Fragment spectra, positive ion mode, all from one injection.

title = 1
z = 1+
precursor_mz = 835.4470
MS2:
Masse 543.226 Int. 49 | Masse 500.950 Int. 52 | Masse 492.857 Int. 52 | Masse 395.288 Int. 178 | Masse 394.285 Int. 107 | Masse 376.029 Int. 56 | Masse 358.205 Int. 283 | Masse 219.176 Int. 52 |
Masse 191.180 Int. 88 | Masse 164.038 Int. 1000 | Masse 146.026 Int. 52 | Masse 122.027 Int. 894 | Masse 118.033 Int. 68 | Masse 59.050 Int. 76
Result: No annotation. Retention time: 74.6 min.

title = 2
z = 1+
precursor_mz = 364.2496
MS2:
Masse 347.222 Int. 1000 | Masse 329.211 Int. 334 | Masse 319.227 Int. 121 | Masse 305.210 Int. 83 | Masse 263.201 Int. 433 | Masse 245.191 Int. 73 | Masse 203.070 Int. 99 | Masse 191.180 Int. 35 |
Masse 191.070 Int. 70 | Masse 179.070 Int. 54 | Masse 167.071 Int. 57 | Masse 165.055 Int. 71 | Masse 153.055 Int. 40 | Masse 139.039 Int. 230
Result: Ion formula C21H34NO4+; adduct and structure open. Estimated probability 0.99. Retention time: 74.7 min.
Peak assignments: m/z 347.222 C21H31O4+ (NH3 lost); m/z 329.211 C21H29O3+ (H2O + NH3 lost); m/z 319.227 C20H31O3+ (CH3NO lost); m/z 263.201 C17H27O2+; m/z 245.191 C17H25O+; m/z 191.070 C11H11O3+; m/z 179.070 C10H11O3+; m/z 167.071 C9H11O3+; m/z 165.055 C9H9O3+; m/z 139.039 C7H7O3+

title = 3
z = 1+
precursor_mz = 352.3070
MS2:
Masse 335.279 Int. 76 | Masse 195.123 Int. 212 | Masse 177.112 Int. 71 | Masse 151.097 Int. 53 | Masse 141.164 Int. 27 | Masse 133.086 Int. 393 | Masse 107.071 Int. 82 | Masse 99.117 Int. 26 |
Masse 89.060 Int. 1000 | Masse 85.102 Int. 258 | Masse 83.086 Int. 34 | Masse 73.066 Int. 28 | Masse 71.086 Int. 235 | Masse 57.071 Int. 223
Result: C18H42NO5+; most likely C18H38O5 as [M+NH4]+. No structure assigned. Likely class: Organooxygen compounds. Estimated probability 0.97. Retention time: 74.7 min.
Chance of each structure for C18H38O5 [M+NH4]+: 2-[2-[2-(2-decoxyethoxy)ethoxy]ethoxy]ethanol, CCCCCCCCCCOCCOCCOCCOCCO: 0.37; 2-[2-[2-[2-(8-methylnonoxy)ethoxy]ethoxy]ethoxy]ethanol, CC(C)CCCCCCCOCCOCCOCCOCCO: 0.05; something else: 0.58
Peak assignments: m/z 335.279 C18H39O5+ (NH3 lost); m/z 195.123 C8H19O5+; m/z 151.097 C6H15O4+; m/z 107.071 C4H11O3+; m/z 85.102 C6H13+; m/z 71.086 C5H11+; m/z 57.071 C4H9+

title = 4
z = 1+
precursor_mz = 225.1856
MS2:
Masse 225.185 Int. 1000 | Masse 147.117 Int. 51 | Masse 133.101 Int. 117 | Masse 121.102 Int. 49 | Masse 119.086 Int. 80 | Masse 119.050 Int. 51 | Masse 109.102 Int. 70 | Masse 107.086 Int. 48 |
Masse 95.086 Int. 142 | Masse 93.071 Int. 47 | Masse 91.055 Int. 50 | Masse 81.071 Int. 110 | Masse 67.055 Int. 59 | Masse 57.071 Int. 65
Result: Ion formula C14H25O2+; adduct and structure open. Estimated probability 1.00. Retention time: 74.8 min.
Peak assignments: m/z 225.185 C14H25O2+ (precursor); m/z 147.117 C11H15+ (C3H10O2 lost); m/z 121.102 C9H13+; m/z 119.086 C9H11+; m/z 109.102 C8H13+; m/z 107.086 C8H11+; m/z 95.086 C7H11+; m/z 93.071 C7H9+; m/z 91.055 C7H7+; m/z 81.071 C6H9+; m/z 67.055 C5H7+; m/z 57.071 C4H9+

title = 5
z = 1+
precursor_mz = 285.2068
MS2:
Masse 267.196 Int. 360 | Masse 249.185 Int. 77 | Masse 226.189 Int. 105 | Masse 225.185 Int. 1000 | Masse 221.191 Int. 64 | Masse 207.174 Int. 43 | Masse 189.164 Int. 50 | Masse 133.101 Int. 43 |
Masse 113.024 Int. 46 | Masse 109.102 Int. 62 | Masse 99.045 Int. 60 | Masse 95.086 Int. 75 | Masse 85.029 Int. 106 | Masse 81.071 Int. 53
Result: C16H29O4+; most likely C16H28O4 as [M+H]+. No structure assigned. Estimated probability 0.89. Retention time: 74.9 min.
Chance of each structure for C16H28O4 [M+H]+: CCCCCCCCCCCC(=O)CC(=O)CC(=O)O (in silico): 0.13; 13,15-dioxohexadecanoic acid, CC(=O)CC(=O)CCCCCCCCCCCC(=O)O: 0.04; something else: 0.83
Peak assignments: m/z 267.196 C16H27O3+ (H2O lost); m/z 249.185 C16H25O2+ (2 H2O lost); m/z 225.185 C14H25O2+ (C2H4O2 lost); m/z 221.191 C15H25O+ (CH2O2 + H2O lost); m/z 207.174 C14H23O+ (C2H6O3 lost); m/z 189.164 C14H21+ (C2H8O4 lost); m/z 133.101 C10H13+; m/z 113.024 C5H5O3+; m/z 109.102 C8H13+; m/z 99.045 C5H7O2+; m/z 95.086 C7H11+; m/z 85.029 C4H5O2+; m/z 81.071 C6H9+

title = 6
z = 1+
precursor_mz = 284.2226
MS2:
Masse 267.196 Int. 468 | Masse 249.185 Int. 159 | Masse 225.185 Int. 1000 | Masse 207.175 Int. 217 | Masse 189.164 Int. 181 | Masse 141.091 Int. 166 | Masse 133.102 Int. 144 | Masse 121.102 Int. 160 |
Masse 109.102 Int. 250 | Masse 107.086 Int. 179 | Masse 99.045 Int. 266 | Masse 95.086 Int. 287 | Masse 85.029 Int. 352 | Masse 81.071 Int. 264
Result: Ion formula C16H30NO3+; adduct and structure open. Estimated probability 0.99. Retention time: 74.9 min.
Peak assignments: m/z 267.196 C16H27O3+ (NH3 lost); m/z 249.185 C16H25O2+ (H2O + NH3 lost); m/z 225.185 C14H25O2+ (C2H5NO lost); m/z 207.175 C14H23O+ (C2H7NO2 lost); m/z 189.164 C14H21+ (C2H9NO3 lost); m/z 141.091 C8H13O2+; m/z 133.102 C10H13+; m/z 121.102 C9H13+; m/z 109.102 C8H13+; m/z 107.086 C8H11+; m/z 99.045 C5H7O2+; m/z 95.086 C7H11+; m/z 85.029 C4H5O2+; m/z 81.071 C6H9+

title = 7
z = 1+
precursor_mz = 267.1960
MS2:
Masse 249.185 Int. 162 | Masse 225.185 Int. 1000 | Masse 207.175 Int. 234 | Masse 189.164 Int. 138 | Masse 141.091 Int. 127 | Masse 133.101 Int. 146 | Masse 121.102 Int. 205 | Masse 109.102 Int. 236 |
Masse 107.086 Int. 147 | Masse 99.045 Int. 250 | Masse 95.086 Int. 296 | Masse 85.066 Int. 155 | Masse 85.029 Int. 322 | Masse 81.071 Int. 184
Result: Ion formula probably C16H27O3+. Estimated probability 0.81. Retention time: 75.0 min.
Peak assignments: m/z 249.185 C16H25O2+ (H2O lost); m/z 225.185 C14H25O2+ (C2H2O lost); m/z 207.175 C14H23O+ (C2H4O2 lost); m/z 189.164 C14H21+ (C2H6O3 lost); m/z 141.091 C8H13O2+; m/z 133.101 C10H13+; m/z 121.102 C9H13+; m/z 109.102 C8H13+; m/z 107.086 C8H11+; m/z 99.045 C5H7O2+; m/z 95.086 C7H11+; m/z 85.066 C5H9O+; m/z 85.029 C4H5O2+; m/z 81.071 C6H9+

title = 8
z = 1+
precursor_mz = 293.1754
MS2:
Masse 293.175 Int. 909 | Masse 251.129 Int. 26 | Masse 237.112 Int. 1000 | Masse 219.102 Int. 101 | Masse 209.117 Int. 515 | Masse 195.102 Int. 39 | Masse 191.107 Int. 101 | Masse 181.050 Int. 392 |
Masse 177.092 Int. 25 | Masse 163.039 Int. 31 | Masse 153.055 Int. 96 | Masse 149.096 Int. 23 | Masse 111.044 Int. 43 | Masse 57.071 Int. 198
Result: C17H25O4+; most likely C17H24O4 as [M+H]+. No structure assigned. Estimated probability 0.83. Retention time: 75.1 min.
Peak assignments: m/z 293.175 C17H25O4+ (precursor); m/z 237.112 C13H17O4+ (C4H8 lost); m/z 219.102 C13H15O3+ (C4H10O lost); m/z 209.117 C12H17O3+ (C5H8O lost); m/z 191.107 C12H15O2+; m/z 181.050 C9H9O4+; m/z 153.055 C8H9O3+; m/z 111.044 C6H7O2+; m/z 57.071 C4H9+

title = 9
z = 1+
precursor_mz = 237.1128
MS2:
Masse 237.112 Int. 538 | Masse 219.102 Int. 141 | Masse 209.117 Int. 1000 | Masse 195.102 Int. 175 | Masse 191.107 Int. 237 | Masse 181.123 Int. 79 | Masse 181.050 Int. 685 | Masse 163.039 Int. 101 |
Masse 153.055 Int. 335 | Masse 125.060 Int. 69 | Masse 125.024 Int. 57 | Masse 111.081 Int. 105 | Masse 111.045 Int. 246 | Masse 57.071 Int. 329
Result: Ion formula C13H17O4+; adduct and structure open. Estimated probability 0.99. Retention time: 75.2 min.
Peak assignments: m/z 237.112 C13H17O4+ (precursor); m/z 219.102 C13H15O3+ (H2O lost); m/z 209.117 C12H17O3+ (CO lost); m/z 195.102 C11H15O3+ (C2H2O lost); m/z 191.107 C12H15O2+ (CH2O2 lost); m/z 181.123 C11H17O2+ (C2O2 lost); m/z 181.050 C9H9O4+ (C4H8 lost); m/z 163.039 C9H7O3+ (C4H10O lost); m/z 153.055 C8H9O3+ (C5H8O lost); m/z 125.060 C7H9O2+; m/z 125.024 C6H5O3+; m/z 111.081 C7H11O+; m/z 111.045 C6H7O2+; m/z 57.071 C4H9+

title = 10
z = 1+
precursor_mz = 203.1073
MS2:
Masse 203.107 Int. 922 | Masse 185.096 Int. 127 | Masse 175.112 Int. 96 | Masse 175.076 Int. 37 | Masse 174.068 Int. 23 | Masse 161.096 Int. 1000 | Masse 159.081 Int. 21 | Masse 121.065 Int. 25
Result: Ion formula C13H15O2+; adduct and structure open. Estimated probability 1.00. Retention time: 75.2 min.
Peak assignments: m/z 203.107 C13H15O2+ (precursor); m/z 185.096 C13H13O+ (H2O lost); m/z 175.112 C12H15O+ (CO lost); m/z 161.096 C11H13O+ (C2H2O lost)

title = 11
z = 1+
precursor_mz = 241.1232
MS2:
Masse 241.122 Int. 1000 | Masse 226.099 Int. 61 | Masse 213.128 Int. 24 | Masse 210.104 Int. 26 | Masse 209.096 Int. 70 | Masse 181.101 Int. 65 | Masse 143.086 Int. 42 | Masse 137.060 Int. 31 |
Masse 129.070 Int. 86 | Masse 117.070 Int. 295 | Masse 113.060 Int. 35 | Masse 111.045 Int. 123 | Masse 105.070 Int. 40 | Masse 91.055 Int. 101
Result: Ion formula C16H17O2+; adduct and structure open. Estimated probability 1.00. Retention time: 75.3 min.
Peak assignments: m/z 241.122 C16H17O2+ (precursor); m/z 226.099 C15H14O2+•; m/z 213.128 C15H17O+ (CO lost); m/z 209.096 C15H13O+ (CH4O lost); m/z 181.101 C14H13+ (C2H4O2 lost); m/z 143.086 C11H11+ (C5H6O2 lost); m/z 137.060 C8H9O2+; m/z 129.070 C10H9+; m/z 117.070 C9H9+; m/z 113.060 C6H9O2+; m/z 111.045 C6H7O2+; m/z 105.070 C8H9+; m/z 91.055 C7H7+

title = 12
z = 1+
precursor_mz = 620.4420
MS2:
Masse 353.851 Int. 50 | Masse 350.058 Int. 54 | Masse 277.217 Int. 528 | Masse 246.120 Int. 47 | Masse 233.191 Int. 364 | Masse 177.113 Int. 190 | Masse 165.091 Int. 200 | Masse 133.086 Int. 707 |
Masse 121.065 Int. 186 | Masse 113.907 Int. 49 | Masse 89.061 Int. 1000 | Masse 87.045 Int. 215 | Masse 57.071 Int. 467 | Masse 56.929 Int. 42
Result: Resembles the [M+NH4]+ spectrum of Nonoxynol-9 (CCCCCCCCCc1ccc(OCCOCCOCCOCCOCCOCCOCCOCCOCCO)cc1, m/z 634.4525); the precursor differs by -CH2. Ion C32H62NO10+, neutral C32H58O10. Probably one CH2 fewer (demethylated form or lower homolog); the site is not known. The link is tentative. Retention time: 75.6 min.
Peak assignments: m/z 277.217 C18H29O2+; m/z 233.191 C16H25O+; m/z 177.113 C8H17O4+; m/z 165.091 C10H13O2+; m/z 133.086 C6H13O3+; m/z 121.065 C8H9O+; m/z 89.061 C4H9O2+; m/z 87.045 C4H7O2+; m/z 57.071 C4H9+

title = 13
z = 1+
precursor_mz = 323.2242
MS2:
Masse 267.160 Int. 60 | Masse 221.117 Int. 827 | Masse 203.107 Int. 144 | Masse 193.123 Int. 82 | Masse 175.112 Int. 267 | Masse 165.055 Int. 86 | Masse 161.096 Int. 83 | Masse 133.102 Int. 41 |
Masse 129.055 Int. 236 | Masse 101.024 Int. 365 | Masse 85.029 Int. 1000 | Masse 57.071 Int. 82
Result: C19H31O4+; most likely C19H30O4 as [M+H]+. No structure assigned. Estimated probability 0.92. Retention time: 75.8 min.
Peak assignments: m/z 267.160 C15H23O4+ (C4H8 lost); m/z 221.117 C13H17O3+; m/z 193.123 C12H17O2+; m/z 175.112 C12H15O+; m/z 165.055 C9H9O3+; m/z 161.096 C11H13O+; m/z 133.102 C10H13+; m/z 129.055 C6H9O3+; m/z 101.024 C4H5O3+; m/z 85.029 C4H5O2+; m/z 57.071 C4H9+

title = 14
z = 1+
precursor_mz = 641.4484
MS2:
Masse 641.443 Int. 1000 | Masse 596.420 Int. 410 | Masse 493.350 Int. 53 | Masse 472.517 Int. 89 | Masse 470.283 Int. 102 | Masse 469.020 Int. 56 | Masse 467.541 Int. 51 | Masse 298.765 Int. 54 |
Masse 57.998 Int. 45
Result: Not annotated. Retention time: 75.8 min.

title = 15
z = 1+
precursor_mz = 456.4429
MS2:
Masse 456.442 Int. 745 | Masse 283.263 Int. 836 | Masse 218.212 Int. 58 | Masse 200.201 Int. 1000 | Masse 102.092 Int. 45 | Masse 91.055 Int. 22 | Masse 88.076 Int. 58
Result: Best formula C28H57NO3 as [M+H]+; not identified further. Retention time: 75.9 min.
Peak assignments: m/z 456.442 C28H58NO3+ (precursor); m/z 283.263 C18H35O2+; m/z 218.212 C12H28NO2+; m/z 200.201 C12H26NO+; m/z 102.092 C5H12NO+; m/z 88.076 C4H10NO+

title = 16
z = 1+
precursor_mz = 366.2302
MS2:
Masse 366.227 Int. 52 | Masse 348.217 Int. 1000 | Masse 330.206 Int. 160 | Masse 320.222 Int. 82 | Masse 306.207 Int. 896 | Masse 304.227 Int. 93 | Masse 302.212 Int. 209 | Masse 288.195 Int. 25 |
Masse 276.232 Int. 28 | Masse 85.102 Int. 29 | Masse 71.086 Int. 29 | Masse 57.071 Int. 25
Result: C20H32NO5+; most likely C20H31NO5 as [M+H]+. No structure assigned. Estimated probability 0.72. Retention time: 76.1 min.
Peak assignments: m/z 366.227 C20H32NO5+ (precursor); m/z 348.217 C20H30NO4+ (H2O lost); m/z 330.206 C20H28NO3+ (2 H2O lost); m/z 320.222 C19H30NO3+ (CH2O2 lost); m/z 306.207 C18H28NO3+ (C2H4O2 lost); m/z 304.227 C19H30NO2+ (CH2O3 lost); m/z 302.212 C19H28NO2+ (CH2O2 + H2O lost)

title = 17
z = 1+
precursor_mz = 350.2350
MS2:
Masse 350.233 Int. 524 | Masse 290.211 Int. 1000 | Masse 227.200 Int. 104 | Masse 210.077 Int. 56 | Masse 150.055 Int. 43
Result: Ion formula C20H32NO4+; adduct and structure open. Estimated probability 0.99. Retention time: 76.3 min.
Peak assignments: m/z 350.233 C20H32NO4+ (precursor); m/z 290.211 C18H28NO2+ (C2H4O2 lost); m/z 227.200 C14H27O2+; m/z 210.077 C10H12NO4+; m/z 150.055 C8H8NO2+

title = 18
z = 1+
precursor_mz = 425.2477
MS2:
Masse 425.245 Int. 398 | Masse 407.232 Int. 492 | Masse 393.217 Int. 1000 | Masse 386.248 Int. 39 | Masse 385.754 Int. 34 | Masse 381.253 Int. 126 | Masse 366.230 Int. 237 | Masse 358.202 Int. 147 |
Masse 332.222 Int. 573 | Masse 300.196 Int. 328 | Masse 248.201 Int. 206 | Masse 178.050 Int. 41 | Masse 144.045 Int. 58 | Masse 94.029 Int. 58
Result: Ion formula C25H33N2O4+; adduct and structure open. Estimated probability 0.94. Retention time: 76.3 min.
Peak assignments: m/z 425.245 C25H33N2O4+ (precursor); m/z 407.232 C25H31N2O3+ (H2O lost); m/z 393.217 C24H29N2O3+ (CH4O lost); m/z 381.253 C24H33N2O2+ (CO2 lost); m/z 366.230 C23H30N2O2+•; m/z 358.202 C21H28NO4+ (C4H5N lost); m/z 332.222 C20H30NO3+ (C5H3NO lost); m/z 300.196 C19H26NO2+; m/z 248.201 C16H26NO+; m/z 178.050 C9H8NO3+; m/z 144.045 C9H6NO+; m/z 94.029 C5H4NO+

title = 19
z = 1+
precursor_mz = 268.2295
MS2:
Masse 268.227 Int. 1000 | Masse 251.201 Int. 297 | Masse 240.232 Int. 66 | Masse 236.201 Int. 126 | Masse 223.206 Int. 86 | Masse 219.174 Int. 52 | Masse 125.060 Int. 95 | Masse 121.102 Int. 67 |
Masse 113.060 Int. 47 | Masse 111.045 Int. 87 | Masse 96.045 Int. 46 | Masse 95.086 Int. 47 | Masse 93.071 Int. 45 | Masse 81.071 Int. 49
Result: Ion formula C16H30NO2+; adduct and structure open. Estimated probability 0.97. Retention time: 76.6 min.
Peak assignments: m/z 268.227 C16H30NO2+ (precursor); m/z 251.201 C16H27O2+ (NH3 lost); m/z 240.232 C15H30NO+ (CO lost); m/z 236.201 C15H26NO+ (CH4O lost); m/z 223.206 C15H27O+ (CH3NO lost); m/z 219.174 C15H23O+ (CH7NO lost); m/z 125.060 C7H9O2+; m/z 121.102 C9H13+; m/z 113.060 C6H9O2+; m/z 111.045 C6H7O2+; m/z 96.045 C5H6NO+; m/z 95.086 C7H11+; m/z 93.071 C7H9+; m/z 81.071 C6H9+

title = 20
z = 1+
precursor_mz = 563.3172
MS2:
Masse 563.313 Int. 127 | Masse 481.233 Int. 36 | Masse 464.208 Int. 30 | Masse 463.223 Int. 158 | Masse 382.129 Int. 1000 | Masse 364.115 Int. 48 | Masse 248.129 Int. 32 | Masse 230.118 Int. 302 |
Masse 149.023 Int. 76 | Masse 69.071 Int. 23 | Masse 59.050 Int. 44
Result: Not annotated. Retention time: 76.6 min.

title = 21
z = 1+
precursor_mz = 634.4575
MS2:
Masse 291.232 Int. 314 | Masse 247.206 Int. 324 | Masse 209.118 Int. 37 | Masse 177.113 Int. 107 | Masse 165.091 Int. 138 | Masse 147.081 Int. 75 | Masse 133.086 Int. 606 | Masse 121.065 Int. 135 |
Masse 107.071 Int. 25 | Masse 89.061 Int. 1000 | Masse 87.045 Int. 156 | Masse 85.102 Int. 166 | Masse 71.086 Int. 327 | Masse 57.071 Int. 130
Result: [M+NH4]+ of Nonoxynol-9 (C33H60O10); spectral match. CCCCCCCCCc1ccc(OCCOCCOCCOCCOCCOCCOCCOCCOCCO)cc1. Belongs to Phenol ethers. Retention time: 76.8 min.
Peak assignments: m/z 291.232 C19H31O2+; m/z 247.206 C17H27O+; m/z 209.118 C12H17O3+; m/z 177.113 C8H17O4+; m/z 165.091 C10H13O2+; m/z 147.081 C10H11O+; m/z 133.086 C6H13O3+; m/z 121.065 C8H9O+; m/z 107.071 C4H11O3+; m/z 89.061 C4H9O2+; m/z 87.045 C4H7O2+; m/z 85.102 C6H13+; m/z 71.086 C5H11+; m/z 57.071 C4H9+

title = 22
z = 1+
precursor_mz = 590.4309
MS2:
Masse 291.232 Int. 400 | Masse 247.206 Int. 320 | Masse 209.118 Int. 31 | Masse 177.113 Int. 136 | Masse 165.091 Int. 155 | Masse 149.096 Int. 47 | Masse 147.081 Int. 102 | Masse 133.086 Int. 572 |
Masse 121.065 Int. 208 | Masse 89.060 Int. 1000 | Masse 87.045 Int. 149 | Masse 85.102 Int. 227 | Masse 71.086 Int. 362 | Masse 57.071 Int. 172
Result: C31H60NO9+; most likely C31H56O9 as [M+NH4]+. No structure assigned. Likely class: Phenol ethers. Estimated probability 0.98. Retention time: 76.8 min.
Chance of each structure for C31H56O9 [M+NH4]+: CCCCCCCCCc1ccc(OCCOCCOCCOCCOCCOCCOCCOCCO)cc1: 0.42; CCCCCCC(C)(C)c1ccc(OCCOCCOCCOCCOCCOCCOCCOCCO)cc1: 0.07; CCC(C)CCC(CC)c1ccc(OCCOCCOCCOCCOCCOCCOCCOCCO)cc1: 0.03; something else: 0.48
Peak assignments: m/z 291.232 C19H31O2+; m/z 247.206 C17H27O+; m/z 165.091 C10H13O2+; m/z 149.096 C10H13O+; m/z 147.081 C10H11O+; m/z 121.065 C8H9O+; m/z 87.045 C4H7O2+; m/z 85.102 C6H13+; m/z 71.086 C5H11+; m/z 57.071 C4H9+

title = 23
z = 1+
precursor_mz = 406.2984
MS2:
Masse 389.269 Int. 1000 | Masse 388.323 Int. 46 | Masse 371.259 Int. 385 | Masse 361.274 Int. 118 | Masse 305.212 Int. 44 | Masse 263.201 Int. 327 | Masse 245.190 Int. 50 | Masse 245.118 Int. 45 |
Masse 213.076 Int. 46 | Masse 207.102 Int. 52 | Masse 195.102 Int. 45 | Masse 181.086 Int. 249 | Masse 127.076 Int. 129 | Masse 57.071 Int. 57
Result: Ion formula C24H40NO4+; adduct and structure open. Estimated probability 0.96. Retention time: 76.8 min.
Peak assignments: m/z 389.269 C24H37O4+ (NH3 lost); m/z 371.259 C24H35O3+ (H2O + NH3 lost); m/z 361.274 C23H37O3+ (CH3NO lost); m/z 305.212 C19H29O3+; m/z 263.201 C17H27O2+; m/z 245.190 C17H25O+; m/z 207.102 C12H15O3+; m/z 195.102 C11H15O3+; m/z 181.086 C10H13O3+; m/z 127.076 C7H11O2+; m/z 57.071 C4H9+

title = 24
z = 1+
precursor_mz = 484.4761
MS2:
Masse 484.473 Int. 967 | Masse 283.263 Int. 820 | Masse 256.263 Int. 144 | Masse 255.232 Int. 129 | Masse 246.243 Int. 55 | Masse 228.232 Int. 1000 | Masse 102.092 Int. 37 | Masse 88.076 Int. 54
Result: Ion formula probably C30H62NO3+. Estimated probability 0.75. Retention time: 76.9 min.
Peak assignments: m/z 484.473 C30H62NO3+ (precursor); m/z 283.263 C18H35O2+; m/z 256.263 C16H34NO+; m/z 255.232 C16H31O2+; m/z 246.243 C14H32NO2+; m/z 228.232 C14H30NO+; m/z 88.076 C4H10NO+

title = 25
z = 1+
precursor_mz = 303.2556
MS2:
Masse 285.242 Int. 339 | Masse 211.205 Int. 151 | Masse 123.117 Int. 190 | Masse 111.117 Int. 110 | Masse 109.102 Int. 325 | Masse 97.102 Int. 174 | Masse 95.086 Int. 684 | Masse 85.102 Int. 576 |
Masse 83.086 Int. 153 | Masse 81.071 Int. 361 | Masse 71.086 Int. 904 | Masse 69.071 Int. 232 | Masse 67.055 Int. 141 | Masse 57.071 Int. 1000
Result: [M+H]+ of MG 14:0, C17H34O4; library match, given at the level the spectrum supports. Branching and the place of the chain on the backbone are not determined. Belongs to monoacylglycerol. Retention time: 77.1 min.
Peak assignments: m/z 285.242 C17H33O3+ (H2O lost); m/z 211.205 C14H27O+ (C3H8O3 lost); m/z 123.117 C9H15+; m/z 111.117 C8H15+; m/z 109.102 C8H13+; m/z 97.102 C7H13+; m/z 95.086 C7H11+; m/z 85.102 C6H13+; m/z 83.086 C6H11+; m/z 81.071 C6H9+; m/z 71.086 C5H11+; m/z 69.071 C5H9+; m/z 67.055 C5H7+; m/z 57.071 C4H9+

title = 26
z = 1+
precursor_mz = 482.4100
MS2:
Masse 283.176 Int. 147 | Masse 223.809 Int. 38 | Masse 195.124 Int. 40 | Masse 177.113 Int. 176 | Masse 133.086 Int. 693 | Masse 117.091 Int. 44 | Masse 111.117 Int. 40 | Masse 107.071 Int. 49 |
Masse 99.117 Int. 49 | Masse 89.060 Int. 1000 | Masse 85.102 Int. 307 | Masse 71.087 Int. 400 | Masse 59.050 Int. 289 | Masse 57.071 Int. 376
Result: C25H56NO7+; most likely C25H52O7 as [M+NH4]+. No structure assigned. Estimated probability 0.97. Retention time: 77.4 min.
Chance of each structure for C25H52O7 [M+NH4]+: CCCCCCCCCCCCCOCCOCCOCCOCCOCCOCCO: 0.30; CC(C)CCCCCCCCCCOCCOCCOCCOCCOCCOCCO: 0.11; something else: 0.59
Peak assignments: m/z 283.176 C12H27O7+; m/z 195.124 C8H19O5+; m/z 117.091 C6H13O2+; m/z 111.117 C8H15+; m/z 107.071 C4H11O3+; m/z 99.117 C7H15+; m/z 85.102 C6H13+; m/z 71.087 C5H11+; m/z 59.050 C3H7O+; m/z 57.071 C4H9+

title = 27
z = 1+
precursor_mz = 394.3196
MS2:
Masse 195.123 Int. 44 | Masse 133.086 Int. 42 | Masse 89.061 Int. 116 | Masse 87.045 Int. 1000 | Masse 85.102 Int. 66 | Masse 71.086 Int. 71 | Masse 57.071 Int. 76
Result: C20H44NO6+; most likely C20H40O6 as [M+NH4]+. No structure assigned. Estimated probability 0.97. Retention time: 77.5 min.
Chance of each structure for C20H40O6 [M+NH4]+: 2-[2-[2-(2-decoxyethoxy)ethoxy]ethoxy]ethyl acetate, CCCCCCCCCCOCCOCCOCCOCCOC(C)=O: 0.21; something else: 0.79
Peak assignments: m/z 195.123 C8H19O5+; m/z 133.086 C6H13O3+; m/z 89.061 C4H9O2+; m/z 87.045 C4H7O2+; m/z 85.102 C6H13+; m/z 71.086 C5H11+; m/z 57.071 C4H9+

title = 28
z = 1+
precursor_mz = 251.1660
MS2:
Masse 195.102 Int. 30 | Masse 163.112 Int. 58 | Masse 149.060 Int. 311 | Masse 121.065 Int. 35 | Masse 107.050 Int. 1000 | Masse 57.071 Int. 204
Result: C15H23O3+; most likely C15H22O3 as [M+H]+. No structure assigned. Estimated probability 1.00. Retention time: 77.6 min.
Chance of each structure for C15H22O3 [M+H]+: ethyl 3-(3-tert-butyl-4-hydroxyphenyl)propanoate, CCOC(=O)CCc1ccc(O)c(C(C)(C)C)c1 (in silico): 0.16; something else: 0.84
Peak assignments: m/z 163.112 C11H15O+ (C4H8O2 lost); m/z 149.060 C9H9O2+; m/z 107.050 C7H7O+; m/z 57.071 C4H9+

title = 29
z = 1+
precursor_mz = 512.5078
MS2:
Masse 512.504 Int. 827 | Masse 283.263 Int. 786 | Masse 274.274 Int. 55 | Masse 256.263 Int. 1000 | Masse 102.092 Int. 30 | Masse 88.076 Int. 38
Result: Ion formula C32H66NO3+; adduct and structure open. Estimated probability 0.99. Retention time: 77.7 min.
Peak assignments: m/z 512.504 C32H66NO3+ (precursor); m/z 283.263 C18H35O2+; m/z 274.274 C16H36NO2+; m/z 256.263 C16H34NO+

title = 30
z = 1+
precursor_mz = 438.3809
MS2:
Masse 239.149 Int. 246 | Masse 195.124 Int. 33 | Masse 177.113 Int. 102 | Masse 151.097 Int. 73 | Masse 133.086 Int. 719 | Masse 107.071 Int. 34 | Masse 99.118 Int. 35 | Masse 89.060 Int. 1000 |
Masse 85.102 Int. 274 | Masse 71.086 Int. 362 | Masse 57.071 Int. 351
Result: C23H52NO6+; most likely C23H48O6 as [M+NH4]+. No structure assigned. Likely class: Organooxygen compounds. Estimated probability 0.98. Retention time: 77.8 min.
Chance of each structure for C23H48O6 [M+NH4]+: 2-[2-[2-[2-(2-tridecoxyethoxy)ethoxy]ethoxy]ethoxy]ethanol, CCCCCCCCCCCCCOCCOCCOCCOCCOCCO: 0.30; something else: 0.70
Peak assignments: m/z 239.149 C10H23O6+; m/z 151.097 C6H15O4+; m/z 85.102 C6H13+; m/z 71.086 C5H11+; m/z 57.071 C4H9+

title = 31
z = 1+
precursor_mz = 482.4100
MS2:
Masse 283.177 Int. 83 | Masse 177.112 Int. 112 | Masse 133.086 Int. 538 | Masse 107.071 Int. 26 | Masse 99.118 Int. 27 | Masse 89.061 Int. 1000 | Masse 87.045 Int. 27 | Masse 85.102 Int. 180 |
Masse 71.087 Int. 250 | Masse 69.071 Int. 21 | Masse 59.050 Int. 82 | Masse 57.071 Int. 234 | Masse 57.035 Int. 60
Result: C25H56NO7+; most likely C25H52O7 as [M+NH4]+. No structure assigned. Likely class: Organooxygen compounds. Estimated probability 0.98. Retention time: 77.8 min.
Chance of each structure for C25H52O7 [M+NH4]+: CCCCCCCCCCCCCOCCOCCOCCOCCOCCOCCO: 0.30; CC(C)CCCCCCCCCCOCCOCCOCCOCCOCCOCCO: 0.11; something else: 0.59
Peak assignments: m/z 283.177 C12H27O7+; m/z 85.102 C6H13+; m/z 71.087 C5H11+; m/z 57.071 C4H9+

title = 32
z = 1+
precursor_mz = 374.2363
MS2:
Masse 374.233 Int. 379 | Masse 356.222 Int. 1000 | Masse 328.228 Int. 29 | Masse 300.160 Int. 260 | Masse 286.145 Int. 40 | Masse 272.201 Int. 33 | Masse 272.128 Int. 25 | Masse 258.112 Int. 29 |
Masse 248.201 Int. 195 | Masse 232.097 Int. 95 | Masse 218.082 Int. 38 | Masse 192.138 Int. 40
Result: C22H32NO4+; most likely C22H31NO4 as [M+H]+. No structure assigned. Estimated probability 0.98. Retention time: 78.0 min.
Peak assignments: m/z 374.233 C22H32NO4+ (precursor); m/z 356.222 C22H30NO3+ (H2O lost); m/z 300.160 C18H22NO3+ (C4H10O lost); m/z 286.145 C17H20NO3+ (C5H12O lost); m/z 248.201 C16H26NO+; m/z 232.097 C13H14NO3+

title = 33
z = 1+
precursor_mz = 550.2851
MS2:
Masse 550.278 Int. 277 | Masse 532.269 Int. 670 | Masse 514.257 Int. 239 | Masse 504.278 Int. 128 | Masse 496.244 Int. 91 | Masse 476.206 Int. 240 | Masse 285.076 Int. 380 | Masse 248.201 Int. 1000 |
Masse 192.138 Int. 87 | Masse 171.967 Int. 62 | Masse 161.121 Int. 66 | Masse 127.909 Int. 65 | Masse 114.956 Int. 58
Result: C32H40NO7+; most likely C32H39NO7 as [M+H]+. No structure assigned. Likely class: Benzene and substituted derivatives. Estimated probability 0.90. Retention time: 78.0 min.
Peak assignments: m/z 550.278 C32H40NO7+ (precursor); m/z 532.269 C32H38NO6+ (H2O lost); m/z 504.278 C31H38NO5+ (CH2O2 lost); m/z 476.206 C28H30NO6+ (C4H10O lost); m/z 285.076 C16H13O5+; m/z 248.201 C16H26NO+; m/z 192.138 C12H18NO+

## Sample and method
Source: Streptomyces coelicolor
Mass spectrometer: Diones UltiMate 3000
Preparation in this study: Crude extracts of Streptomyces coelicolor analysed by UPLC-MS/MS on a Dionex UltiMate 3000 system.
Study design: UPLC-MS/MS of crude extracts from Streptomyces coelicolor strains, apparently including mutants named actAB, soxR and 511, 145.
Study: Streptomyces data August 2019
Tags: Streptomyces
Repository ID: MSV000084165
